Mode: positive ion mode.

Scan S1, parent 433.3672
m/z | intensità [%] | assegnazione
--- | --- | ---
151.075 | 100.00 | C9H11O2+
152.081 | 10.78 | 
177.092 | 6.46 | C11H13O2+
191.106 | 10.23 | C12H15O2+
205.124 | 6.88 | 
311.290 | 13.53 | 
312.296 | 7.92 | 
Best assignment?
Likely formula C28H48O3 ([M+H]+, ion C28H49O3+). Retention 9.3 min.
Structure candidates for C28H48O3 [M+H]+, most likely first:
  13'-Hydroxy-gamma-tocopherol, Cc1c(O)cc2c(c1C)OC(C)(CCCC(C)CCCC(C)CCCC(C)CO)CC2, p=0.30
  Cc1cc(O)c(C)c2c1OC(C)(CCCC(C)CCCC(C)CCCC(C)CO)CC2 (in silico), p=0.04
  other, p=0.66

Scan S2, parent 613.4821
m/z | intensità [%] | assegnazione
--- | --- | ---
81.070 | 4.96 | C6H9+
95.086 | 10.42 | C7H11+
107.085 | 6.02 | C8H11+
109.101 | 9.50 | C8H13+
119.085 | 5.36 | C9H11+
121.100 | 8.44 | C9H13+
123.117 | 6.87 | C9H15+
131.086 | 5.08 | C10H11+
133.100 | 10.05 | 
135.116 | 11.47 | C10H15+
145.101 | 6.36 | C11H13+
147.115 | 8.94 | C11H15+
149.132 | 10.13 | C11H17+
159.115 | 5.61 | C12H15+
161.133 | 6.85 | C12H17+
163.147 | 6.14 | C12H19+
173.131 | 5.67 | 
175.148 | 5.02 | C13H19+
187.146 | 5.49 | C14H19+
189.165 | 3.91 | 
243.208 | 4.05 | 
247.204 | 3.75 | C17H27O+
259.206 | 14.37 | C18H27O+
261.220 | 21.07 | C18H29O+
262.224 | 4.38 | 
333.241 | 9.19 | C21H33O3+
335.258 | 42.14 | C21H35O3+
336.263 | 12.95 | 
337.272 | 12.18 | C21H37O3+
521.435 | 6.98 | C36H57O2+ (loss of C3H8O3)
529.386 | 4.87 | C33H53O5+ (loss of C6H12)
539.443 | 6.28 | C36H59O3+ (loss of C3H6O2)
543.402 | 4.74 | C34H55O5+ (loss of C5H10)
595.470 | 20.04 | C39H63O4+ (loss of H2O)
596.475 | 8.72 | 
613.482 | 100.00 | C39H65O5+ (precursor)
Annotation?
Likely formula C39H64O5 ([M+H]+, ion C39H65O5+). Retention 9.6 min.

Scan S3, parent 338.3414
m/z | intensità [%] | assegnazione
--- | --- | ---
69.071 | 38.94 | C5H9+
79.055 | 20.40 | 
81.071 | 25.66 | C6H9+
83.086 | 72.12 | C6H11+
85.101 | 17.54 | C6H13+
86.061 | 23.23 | C4H8NO+
93.070 | 34.99 | C7H9+
95.086 | 60.35 | C7H11+
97.065 | 48.02 | C6H9O+
97.101 | 85.40 | C7H13+
100.076 | 77.34 | C5H10NO+
107.086 | 41.75 | C8H11+
109.101 | 52.98 | C8H13+
111.081 | 48.41 | C7H11O+
111.117 | 40.21 | C8H15+
114.091 | 72.85 | C6H12NO+
121.101 | 78.27 | C9H13+
123.116 | 27.22 | C9H15+
125.096 | 44.48 | C8H13O+
128.106 | 45.24 | C7H14NO+
135.116 | 98.88 | C10H15+
137.130 | 15.23 | 
139.111 | 37.72 | C9H15O+ (loss of C13H29N)
142.123 | 34.59 | C8H16NO+ (loss of C14H28)
149.132 | 74.32 | C11H17+ (loss of C11H27NO)
153.127 | 21.30 | C10H17O+ (loss of C12H27N)
156.138 | 19.10 | C9H18NO+ (loss of C13H26)
163.147 | 33.01 | C12H19+ (loss of C10H25NO)
167.142 | 20.96 | C11H19O+ (loss of C11H25N)
170.153 | 18.20 | C10H20NO+ (loss of C12H24)
177.164 | 22.20 | C13H21+ (loss of C9H23NO)
198.186 | 15.99 | C12H24NO+ (loss of C10H20)
296.332 | 25.73 | 
303.303 | 43.19 | C22H39+ (loss of H2O + NH3)
321.314 | 48.34 | C22H41O+ (loss of NH3)
338.341 | 100.00 | C22H44NO+ (precursor)
What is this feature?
Lipid FA 22:1 amide (C22H43NO, [M+H]+), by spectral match. Retention 9.7 min.

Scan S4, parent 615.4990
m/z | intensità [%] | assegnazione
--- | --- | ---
81.072 | 6.98 | 
95.085 | 9.64 | C7H11+
107.085 | 4.27 | C8H11+
109.101 | 11.83 | C8H13+
121.101 | 5.94 | C9H13+
123.117 | 9.85 | C9H15+
131.087 | 6.05 | 
133.100 | 9.22 | C10H13+
135.116 | 9.85 | C10H15+
145.102 | 7.04 | C11H13+
147.118 | 6.15 | C11H15+
149.132 | 8.44 | C11H17+
161.130 | 6.05 | 
163.146 | 6.62 | 
171.118 | 6.10 | C13H15+
173.131 | 8.34 | C13H17+
175.146 | 7.82 | 
177.160 | 4.74 | 
189.162 | 5.68 | C14H21+
243.211 | 4.69 | C18H27+
259.201 | 6.93 | 
261.221 | 13.07 | C18H29O+
287.235 | 8.54 | C20H31O+
317.285 | 5.42 | C22H37O+
323.251 | 4.69 | 
333.241 | 5.83 | C21H33O3+
335.258 | 36.43 | C21H35O3+
337.270 | 20.32 | C21H37O3+
338.281 | 10.84 | 
505.392 | 4.59 | 
523.454 | 9.07 | C36H59O2+ (loss of C3H8O3)
541.465 | 4.43 | 
597.485 | 19.07 | C39H65O4+ (loss of H2O)
598.485 | 14.22 | 
613.344 | 5.89 | 
615.497 | 100.00 | C39H67O5+ (precursor)
What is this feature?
Tentative composition C39H67O5+. Retention 9.9 min.

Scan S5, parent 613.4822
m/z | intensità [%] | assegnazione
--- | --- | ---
93.070 | 7.56 | C7H9+
95.085 | 9.33 | C7H11+
107.086 | 5.75 | C8H11+
109.100 | 9.06 | C8H13+
119.085 | 5.85 | C9H11+
121.101 | 10.46 | C9H13+
123.117 | 6.85 | C9H15+
131.085 | 6.41 | C10H11+
133.101 | 11.29 | C10H13+
135.117 | 10.47 | C10H15+
137.132 | 4.49 | C10H17+
145.101 | 6.64 | C11H13+
147.117 | 13.75 | C11H15+
149.133 | 9.95 | C11H17+
159.116 | 7.39 | C12H15+
161.133 | 8.75 | C12H17+
173.131 | 10.03 | C13H17+
175.148 | 7.64 | C13H19+
187.149 | 4.22 | C14H19+
241.193 | 4.59 | 
243.211 | 4.77 | C18H27+
259.206 | 10.62 | C18H27O+
261.221 | 19.15 | C18H29O+
262.224 | 6.01 | 
263.236 | 4.68 | C18H31O+
333.241 | 9.84 | C21H33O3+
335.257 | 39.89 | C21H35O3+
336.262 | 10.80 | 
337.271 | 15.27 | C21H37O3+
521.436 | 6.17 | C36H57O2+ (loss of C3H8O3)
539.444 | 7.94 | C36H59O3+ (loss of C3H6O2)
595.472 | 20.69 | C39H63O4+ (loss of H2O)
596.475 | 8.17 | 
611.426 | 5.40 | 
611.930 | 4.63 | 
613.483 | 100.00 | C39H65O5+ (precursor)
Best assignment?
Composition C39H65O5+; not identified further. Retention 10.1 min.

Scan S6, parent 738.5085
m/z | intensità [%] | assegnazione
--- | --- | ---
95.088 | 4.35 | 
149.134 | 4.50 | 
263.233 | 6.88 | 
304.269 | 7.97 | 
306.279 | 6.51 | C20H36NO+
335.258 | 5.96 | C21H35O3+
337.270 | 7.86 | 
597.488 | 100.00 | C39H65O4+ (loss of C2H8NO4P)
598.490 | 41.04 | 
599.497 | 23.63 | 
600.507 | 6.04 | 
735.506 | 8.48 | 
736.003 | 7.57 | 
736.507 | 7.57 | 
Annotation?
PE 36:5, C41H72NO8P, [M+H]+; phosphatidylethanolamine by its class-specific fragments. Only the total of carbons and double bonds is known. Retention 10.3 min.

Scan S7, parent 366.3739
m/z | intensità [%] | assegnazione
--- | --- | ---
97.100 | 5.03 | C7H13+
324.325 | 100.00 | C21H42NO+ (loss of C3H6)
325.332 | 8.76 | 
366.374 | 8.37 | C24H48NO+ (precursor)
What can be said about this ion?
Composition C24H48NO+; not identified further. Retention 10.3 min.

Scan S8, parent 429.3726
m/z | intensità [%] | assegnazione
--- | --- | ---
137.095 | 6.11 | C9H13O+
149.095 | 12.67 | C10H13O+
163.112 | 15.94 | C11H15O+
165.090 | 100.00 | C10H13O2+
166.093 | 8.94 | 
175.112 | 5.98 | C12H15O+
177.090 | 22.39 | C11H13O2+
191.106 | 18.88 | C12H15O2+
205.121 | 19.75 | C13H17O2+
219.137 | 10.38 | C14H19O2+
233.153 | 4.79 | C15H21O2+ (loss of C14H28)
429.373 | 16.08 | C29H49O2+ (precursor)
Identity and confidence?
Composition C29H49O2+; not identified further. Class: Prenol lipids. Retention 10.5 min.
Structure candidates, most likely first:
  Cc1c(C)c2c(c(C)c1O)C=CC(C)(CCCC(C)CCCC(C)CCCC(C)C)O2 as [M+H]+, p=0.12
  Tocopherylquinone, CC1=C(C)C(=O)C(CCC(C)(O)CCCC(C)CCCC(C)CCCC(C)C)=C(C)C1=O as [M+H-H2O]+, p=0.09
  Cc1c(C)c2c(c(C)c1O)CCC(C)(CCCC(C)CCCC(C)CCCC(C)(C)O)O2 as [M+H-H2O]+, p=0.04
  13-hydroxy-alpha-tocopherol, Cc1c(C)c2c(c(C)c1O)CCC(C)(CCCC(C)CCCC(C)CCCC(C)CO)O2 as [M+H-H2O]+, p=0.03
  other, p=0.72

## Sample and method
Source given for the study: food metagenome
Mass spectrometer: maXis
Preparation in this study: Standard ethanol extraction of food; C18 reversed-phase UHPLC, Bruker maXis Impact QTOF, positive polarity LC-MS/MS.
Sample metadata: extract: ethanol; method: C18 UHPLC, positive mode, maXis Impact; material: Tomatoes_raw
Data set: GFOP - Food - plate26 fruit/veg mixed
